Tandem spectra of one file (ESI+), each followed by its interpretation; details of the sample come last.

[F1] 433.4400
81.0704/558(C6H9+) 83.0862/351(C6H11+) 95.0860/685(C7H11+) 97.1016/476(C7H13+) 109.1017/410(C8H13+) 111.1172/160(C8H15+) 123.1170/186(C9H15+) 135.1169/137(C10H15+) 415.4296/198 433.4405/999(C30H57O+ precursor)
Annotation: Ion formula C30H57O+; adduct and structure open. Eluted at 12.7 min.

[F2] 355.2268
81.0706/281(C6H9+) 95.0862/298(C7H11+) 105.0703/311(C8H9+) 107.0859/298(C8H11+) 121.1015/378(C9H13+) 133.1014/317(C10H13+) 145.1013/331(C11H13+) 295.2061/820(C21H27O+ loss of C2H4O2) 323.1990/812 355.2272/999(C23H31O3+ precursor)
Annotation: Ion formula C23H31O3+; adduct and structure open. Eluted at 10.8 min.

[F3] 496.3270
81.0705/317(C6H9+) 95.0861/272(C7H11+) 104.1074/999(C5H14NO+) 107.0860/273(C8H11+) 109.1015/234(C8H13+) 121.1014/253(C9H13+) 133.1013/235(C10H13+) 135.1169/214(C10H15+) 147.1168/215(C11H15+) 478.3171/289(C27H44NO6+ loss of H2O)
Annotation: Tentative composition C27H46NO7+. Eluted at 10.8 min.

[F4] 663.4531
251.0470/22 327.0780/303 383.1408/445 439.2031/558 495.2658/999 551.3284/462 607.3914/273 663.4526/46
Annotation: Unknown. Eluted at 12.2 min.

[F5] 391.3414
85.1017/162(C6H13+) 89.0602/999 97.1014/37 107.0706/55(C4H11O3+) 133.0860/350 149.0233/227 151.0965/55(C6H15O4+) 177.1120/49 195.1228/192(C8H19O5+ loss of C14H28) 391.3425/39(C22H47O5+ precursor)
Annotation: Ion formula C22H47O5+; adduct and structure open. Class: Organooxygen compounds. Eluted at 11.3 min.

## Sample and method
Source given for the study: environmental samples
MS platform: Q Exactive
This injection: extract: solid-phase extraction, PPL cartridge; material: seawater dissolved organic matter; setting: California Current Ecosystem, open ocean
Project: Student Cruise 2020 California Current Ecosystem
